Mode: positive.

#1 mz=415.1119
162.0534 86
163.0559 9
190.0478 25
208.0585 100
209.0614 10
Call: Composition C20H19N2O8+; not identified further. Observed at 128 s.
Peaks: 162.0534 C9H8NO2+ | 190.0478 C10H8NO3+ | 208.0585 C10H10NO4+

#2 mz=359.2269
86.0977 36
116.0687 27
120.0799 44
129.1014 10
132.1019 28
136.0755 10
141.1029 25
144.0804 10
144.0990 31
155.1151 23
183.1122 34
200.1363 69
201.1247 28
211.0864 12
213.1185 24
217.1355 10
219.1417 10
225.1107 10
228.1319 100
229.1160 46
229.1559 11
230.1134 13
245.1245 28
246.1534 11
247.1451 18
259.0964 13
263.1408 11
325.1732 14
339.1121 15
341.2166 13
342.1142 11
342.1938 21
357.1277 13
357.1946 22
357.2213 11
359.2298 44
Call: Ion C16H31N4O5+, likely [M+H]+ of C16H30N4O5; structure open. Observed at 160 s.
Peaks: 116.0687 C5H10NO2+ | 120.0799 C8H10N+ | 129.1014 C6H13N2O+ | 132.1019 C6H14NO2+ | 136.0755 C8H10NO+ | 144.0804 C10H10N+ | 155.1151 C8H15N2O+ | 183.1122 C9H15N2O2+ (C7H16N2O3 lost) | 200.1363 C9H18N3O2+ (C7H13NO3 lost) | 201.1247 C14H17O+ (C2H14N4O4 lost) | 213.1185 C5H17N4O5+ (C11H14 lost) | 219.1417 C8H19N4O3+ (C8H12O2 lost) | 225.1107 C12H17O4+ (C4H14N4O lost) | 228.1319 C10H18N3O3+ (C6H13NO2 lost) | 229.1160 C10H17N2O4+ (C6H14N2O lost) | 341.2166 C16H29N4O4+ (H2O lost) | 359.2298 precursor

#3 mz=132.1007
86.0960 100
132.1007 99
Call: Ion C6H14NO2+, likely [M+H]+ of C6H13NO2; structure open. Class: Carboxylic acids and derivatives. Observed at 23 s.
Peaks: 86.0960 C5H12N+ (CH2O2 lost) | 132.1007 precursor
Structure candidates for C6H13NO2 [M+H]+, most likely first: 5% 2-(propylamino)propanoic acid, CCCNC(C)C(=O)O | 5% Leucine, CC(C)CC(N)C(=O)O | 90% none of these

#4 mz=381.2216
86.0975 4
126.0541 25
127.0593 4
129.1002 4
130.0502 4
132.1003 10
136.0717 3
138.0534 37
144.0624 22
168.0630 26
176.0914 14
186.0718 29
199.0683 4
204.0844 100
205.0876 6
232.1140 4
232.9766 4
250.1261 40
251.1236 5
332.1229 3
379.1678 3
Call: No annotation. Observed at 35 s.

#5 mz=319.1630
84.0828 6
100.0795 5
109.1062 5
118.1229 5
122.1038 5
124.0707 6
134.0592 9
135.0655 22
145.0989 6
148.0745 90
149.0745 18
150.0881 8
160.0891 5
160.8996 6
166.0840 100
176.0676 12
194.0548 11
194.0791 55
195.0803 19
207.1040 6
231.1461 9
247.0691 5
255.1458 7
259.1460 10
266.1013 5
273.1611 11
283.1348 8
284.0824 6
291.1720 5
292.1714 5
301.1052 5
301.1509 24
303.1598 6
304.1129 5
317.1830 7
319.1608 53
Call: Ion C17H23N2O4+, likely [M+H]+ of C17H22N2O4; structure open. Observed at 216 s.
Peaks: 118.1229 C6H16NO+ | 134.0592 C8H8NO+ (C9H15NO3 lost) | 135.0655 C5H11O4+ (C12H12N2 lost) | 145.0989 C11H13+ (C6H10N2O4 lost) | 148.0745 C9H10NO+ (C8H13NO3 lost) | 166.0840 C9H12NO2+ (C8H11NO2 lost) | 176.0676 C10H10NO2+ (C7H13NO2 lost) | 194.0791 C10H12NO3+ (C7H11NO lost) | 231.1461 C14H19N2O+ (C3H4O3 lost) | 247.0691 C12H11N2O4+ (C5H12 lost) | 255.1458 C16H19N2O+ (CH2O2 + H2O lost) | 301.1509 C17H21N2O3+ (H2O lost) | 319.1608 precursor

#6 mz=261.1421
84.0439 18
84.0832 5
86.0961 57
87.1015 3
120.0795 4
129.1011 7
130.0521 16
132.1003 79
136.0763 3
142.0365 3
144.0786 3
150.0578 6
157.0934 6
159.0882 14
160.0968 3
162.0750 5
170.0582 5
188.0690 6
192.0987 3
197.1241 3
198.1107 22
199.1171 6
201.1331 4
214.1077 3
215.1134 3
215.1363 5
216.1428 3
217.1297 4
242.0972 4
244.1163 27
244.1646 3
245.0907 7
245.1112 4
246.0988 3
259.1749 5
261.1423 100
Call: Formula C11H20N2O5, ion [M+H]+. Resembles gamma-Glutamylleucine (C(N)(CCC(=O)NC(CC(C)C)C(=O)O)C(=O)O) but not peak for peak; possibly an isomer. Belongs to Carboxylic acids and derivatives. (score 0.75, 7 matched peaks). Observed at 116 s.
Peaks: 84.0439 C4H6NO+ (C7H15NO4 lost) | 86.0961 C5H12N+ (C6H9NO5 lost) | 132.1003 C6H14NO2+ (C5H7NO3 lost) | 198.1107 C10H16NO3+ (CH5NO2 lost) | 244.1163 C11H18NO5+ (NH3 lost) | 261.1423 precursor

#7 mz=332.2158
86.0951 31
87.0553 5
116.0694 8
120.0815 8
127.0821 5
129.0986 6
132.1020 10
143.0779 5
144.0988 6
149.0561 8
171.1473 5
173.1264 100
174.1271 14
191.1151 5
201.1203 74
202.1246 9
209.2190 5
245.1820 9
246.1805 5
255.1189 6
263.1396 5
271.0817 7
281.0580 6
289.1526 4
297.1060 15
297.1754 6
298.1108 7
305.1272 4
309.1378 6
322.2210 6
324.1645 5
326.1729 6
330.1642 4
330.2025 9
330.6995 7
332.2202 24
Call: Ion C15H30N3O5+, likely [M+H]+ of C15H29N3O5; structure open. Class: Carboxylic acids and derivatives. Observed at 156 s.
Peaks: 86.0951 C5H12N+ | 87.0553 C3H7N2O+ | 116.0694 C5H10NO2+ | 132.1020 C6H14NO2+ | 171.1473 C9H19N2O+ (C6H11NO4 lost) | 173.1264 C8H17N2O2+ (C7H13NO3 lost) | 201.1203 C9H17N2O3+ (C6H13NO2 lost) | 245.1820 C12H25N2O3+ (C3H5NO2 lost)
Structure candidates for C15H29N3O5 [M+H]+, most likely first: 23% Ser-Leu-Leu, CC(C)CC(NC(=O)C(CC(C)C)NC(=O)C(N)CO)C(=O)O | 9% Ser-Leu-Ile, CCC(C)C(NC(=O)C(CC(C)C)NC(=O)C(N)CO)C(=O)O | 7% Ser-Ile-Leu, CCC(C)C(NC(=O)C(N)CO)C(=O)NC(CC(C)C)C(=O)O | 5% Ser-Ile-Ile, CCC(C)C(NC(=O)C(NC(=O)C(N)CO)C(C)CC)C(=O)O | 56% none of these

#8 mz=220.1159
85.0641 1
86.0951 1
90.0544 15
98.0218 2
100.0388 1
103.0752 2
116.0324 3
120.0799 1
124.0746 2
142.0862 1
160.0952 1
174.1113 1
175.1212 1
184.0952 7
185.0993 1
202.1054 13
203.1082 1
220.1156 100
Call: [M+H]+, C9H17NO5, C(O)(C(=O)NCCC(=O)O)C(C)(C)CO, pantothenic acid [level 2]. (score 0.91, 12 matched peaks). Observed at 104 s.
Peaks: 85.0641 C5H9O+ (C4H9NO4 lost) | 90.0544 C3H8NO2+ (C6H10O3 lost) | 98.0218 C4H4NO2+ (C5H14O3 lost) | 100.0388 C4H6NO2+ (C5H12O3 lost) | 103.0752 C5H11O2+ (*C(O)C(C)(C)CO) | 116.0324 C4H6NO3+ (*C(=O)NCCC(=O)O) | 124.0746 C7H10NO+ (C2H8O4 lost) | 142.0862 C7H12NO2+ (C2H6O3 lost) | 160.0952 C7H14NO3+ (*CNC(=O)C(O)C(C)(C)CO) | 174.1113 C8H16NO3+ (CH2O2 lost) | 184.0952 C9H14NO3+ (2 H2O lost) | 202.1054 C9H16NO4+ (H2O lost) | 220.1156 precursor

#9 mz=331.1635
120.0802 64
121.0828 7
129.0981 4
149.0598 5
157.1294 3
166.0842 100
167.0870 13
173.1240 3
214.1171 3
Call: Composition C18H23N2O4+; not identified further. Class: Carboxylic acids and derivatives. Observed at 72 s.
Peaks: 120.0802 C8H10N+ | 149.0598 C9H9O2+ (C9H14N2O2 lost) | 166.0842 C9H12NO2+ (C9H11NO2 lost)

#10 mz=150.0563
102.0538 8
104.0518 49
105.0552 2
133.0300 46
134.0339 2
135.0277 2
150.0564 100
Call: [M+H]+ of C5H11NO2S: Methionine, CSCCC(N)C(=O)O. Class: Carboxylic acids and derivatives. Observed at 21 s.
Peaks: 102.0538 C4H8NO2+ (CH4S lost) | 104.0518 C4H10NS+ (CH2O2 lost) | 133.0300 C5H9O2S+ (NH3 lost) | 150.0564 precursor
Structure candidates for C5H11NO2S [M+H]+, most likely first: 91% Methionine, CSCCC(N)C(=O)O | 9% none of these

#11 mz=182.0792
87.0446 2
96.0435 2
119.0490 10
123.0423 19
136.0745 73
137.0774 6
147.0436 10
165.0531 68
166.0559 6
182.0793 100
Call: [M+H]+, C9H11NO3, NC(Cc1ccc(O)cc1)C(=O)O, Tyrosine [level 2]. (Organic acids and derivatives / Carboxylic acids and derivatives). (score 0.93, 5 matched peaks). Observed at 22 s.
Peaks: 119.0490 C8H7O+ (CH5NO2 lost) | 123.0423 C7H7O2+ (C2H5NO lost) | 136.0745 C8H10NO+ (CH2O2 lost) | 147.0436 C9H7O2+ (H2O + NH3 lost) | 165.0531 C9H9O3+ (NH3 lost) | 182.0793 precursor

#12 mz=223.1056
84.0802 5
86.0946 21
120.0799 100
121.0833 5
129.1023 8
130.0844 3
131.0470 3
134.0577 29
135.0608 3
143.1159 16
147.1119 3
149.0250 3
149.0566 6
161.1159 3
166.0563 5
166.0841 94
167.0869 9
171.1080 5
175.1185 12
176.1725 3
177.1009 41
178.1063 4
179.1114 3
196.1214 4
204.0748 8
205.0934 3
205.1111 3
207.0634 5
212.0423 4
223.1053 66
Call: Tentative: Glycyl-L-phenylalanine (C11H14N2O3, [M+H]+), NCC(=O)NC(Cc1ccccc1)C(=O)O, or a close isomer. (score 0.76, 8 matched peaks). Observed at 110 s.
Peaks: 120.0799 C8H10N+ (C3H5NO3 lost) | 131.0470 C9H7O+ (C2H8N2O2 lost) | 166.0841 C9H12NO2+ (C2H3NO lost) | 177.1009 C10H13N2O+ (CH2O2 lost) | 223.1053 precursor

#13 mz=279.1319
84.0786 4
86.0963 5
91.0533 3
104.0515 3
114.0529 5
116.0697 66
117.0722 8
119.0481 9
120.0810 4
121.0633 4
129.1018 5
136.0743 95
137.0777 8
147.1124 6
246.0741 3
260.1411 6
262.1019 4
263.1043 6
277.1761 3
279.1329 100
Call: Level 3: C14H18N2O4 | [M+H]+ | tyrosyl-proline or isomer | c1(O)ccc(CC(N)C(=O)N2CCCC2C(=O)O)cc1. Compound class: Organic acids and derivatives > Carboxylic acids and derivatives. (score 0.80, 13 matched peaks). Observed at 109 s.
Peaks: 84.0786 C5H10N+ (C9H9NO4 lost) | 86.0963 C5H12N+ (C9H7NO4 lost) | 91.0533 C7H7+ (C7H12N2O4 lost) | 114.0529 C5H8NO2+ (C9H11NO2 lost) | 116.0697 C5H10NO2+ (C9H9NO2 lost) | 119.0481 C8H7O+ (C6H12N2O3 lost) | 120.0810 C8H10N+ (C6H9NO4 lost) | 121.0633 C8H9O+ (C6H10N2O3 lost) | 136.0743 C8H10NO+ (C6H9NO3 lost) | 279.1329 precursor

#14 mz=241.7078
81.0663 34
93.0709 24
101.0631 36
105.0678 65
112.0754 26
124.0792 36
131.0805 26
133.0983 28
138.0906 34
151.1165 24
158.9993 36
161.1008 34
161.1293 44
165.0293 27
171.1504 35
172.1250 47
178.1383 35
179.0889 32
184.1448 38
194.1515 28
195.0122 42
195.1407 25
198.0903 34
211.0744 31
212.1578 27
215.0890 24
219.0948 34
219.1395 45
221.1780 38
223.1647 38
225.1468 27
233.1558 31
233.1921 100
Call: No confident match or formula. Observed at 199 s.

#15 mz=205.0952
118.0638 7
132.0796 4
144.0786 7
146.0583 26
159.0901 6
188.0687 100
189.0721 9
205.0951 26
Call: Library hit: Tryptophan; C11H12N2O2; [M+H]+; C(=O)(O)C(N)Cc1c[nH]c2ccccc12. Alternative with the same formula: O=C(O)CNCc1c[nH]c2ccccc12. Compound class: Organoheterocyclic compounds / Indoles and derivatives. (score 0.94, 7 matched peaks). Observed at 111 s.
Peaks: 118.0638 C8H8N+ (C3H5NO2 lost) | 132.0796 C9H10N+ (C2H3NO2 lost) | 144.0786 C10H10N+ (CH3NO2 lost) | 146.0583 C9H8NO+ (C2H5NO lost) | 159.0901 C10H11N2+ (CH2O2 lost) | 188.0687 C11H10NO2+ (NH3 lost) | 205.0951 precursor

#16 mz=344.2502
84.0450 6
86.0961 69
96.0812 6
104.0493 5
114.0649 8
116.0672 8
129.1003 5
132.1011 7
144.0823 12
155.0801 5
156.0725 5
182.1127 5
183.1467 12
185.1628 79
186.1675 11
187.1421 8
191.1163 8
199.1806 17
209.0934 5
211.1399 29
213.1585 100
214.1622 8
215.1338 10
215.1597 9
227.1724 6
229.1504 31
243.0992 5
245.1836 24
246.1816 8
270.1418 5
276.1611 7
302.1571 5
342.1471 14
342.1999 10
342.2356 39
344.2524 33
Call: Ion C17H34N3O4+, likely [M+H]+ of C17H33N3O4; structure open. Observed at 164 s.
Peaks: 84.0450 C4H6NO+ | 86.0961 C5H12N+ | 96.0812 C6H10N+ | 104.0493 C7H6N+ | 114.0649 C4H8N3O+ | 129.1003 C6H13N2O+ | 132.1011 C6H14NO2+ | 155.0801 C7H11N2O2+ (C10H23NO2 lost) | 182.1127 C5H16N3O4+ (C12H18 lost) | 183.1467 C10H19N2O+ (C7H15NO3 lost) | 185.1628 C10H21N2O+ (C7H13NO3 lost) | 187.1421 C9H19N2O2+ (C8H15NO2 lost) | 199.1806 C11H23N2O+ (C6H11NO3 lost) | 213.1585 C11H21N2O2+ (C6H13NO2 lost) | 227.1724 C12H23N2O2+ (C5H11NO2 lost) | 245.1836 C12H25N2O3+ (C5H9NO lost) | 246.1816 C16H24NO+ (CH10N2O3 lost) | 344.2524 precursor

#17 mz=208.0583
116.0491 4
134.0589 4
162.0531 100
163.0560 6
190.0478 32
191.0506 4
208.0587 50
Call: Composition C10H10NO4+; not identified further. Observed at 129 s.
Peaks: 162.0531 C9H8NO2+ (CH2O2 lost) | 190.0478 C10H8NO3+ (H2O lost) | 208.0587 precursor

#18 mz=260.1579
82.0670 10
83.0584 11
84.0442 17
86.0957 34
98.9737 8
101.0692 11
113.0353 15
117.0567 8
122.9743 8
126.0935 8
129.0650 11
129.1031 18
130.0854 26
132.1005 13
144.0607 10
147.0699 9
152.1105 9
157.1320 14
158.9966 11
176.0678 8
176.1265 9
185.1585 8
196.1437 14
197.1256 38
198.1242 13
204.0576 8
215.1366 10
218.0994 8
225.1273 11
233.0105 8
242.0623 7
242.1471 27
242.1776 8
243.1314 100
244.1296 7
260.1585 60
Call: Tentative composition C11H22N3O4+. Class: Carboxylic acids and derivatives. Observed at 89 s.
Peaks: 83.0584 C4H7N2+ (C7H15NO4 lost) | 84.0442 C4H6NO+ (C7H16N2O3 lost) | 86.0957 C5H12N+ (C6H10N2O4 lost) | 101.0692 C4H9N2O+ (C7H13NO3 lost) | 129.0650 C5H9N2O2+ (C6H13NO2 lost) | 130.0854 C6H12NO2+ (C5H10N2O2 lost) | 132.1005 C6H14NO2+ (C5H8N2O2 lost) | 157.1320 C8H17N2O+ (C3H5NO3 lost) | 176.1265 C8H18NO3+ (C3H4N2O lost) | 196.1437 C10H18N3O+ (CH2O2 + H2O lost) | 197.1256 C10H17N2O2+ (CH5NO2 lost) | 215.1366 C10H19N2O3+ (CH3NO lost) | 242.1471 C11H20N3O3+ (H2O lost) | 243.1314 C11H19N2O4+ (NH3 lost) | 260.1585 precursor
Structure candidates, most likely first: 15% Pyroglutamylleucine, CC(C)CC(NC(=O)C1CCC(=O)N1)C(=O)O as [M+NH4]+ | 3% CC(C)CC(NC(=O)CCC(N)C(N)=O)C(=O)O as [M+H]+ (in silico) | 82% none of these

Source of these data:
Sample origin: Mus musculus
Mass spectrometer: maXis
Preparation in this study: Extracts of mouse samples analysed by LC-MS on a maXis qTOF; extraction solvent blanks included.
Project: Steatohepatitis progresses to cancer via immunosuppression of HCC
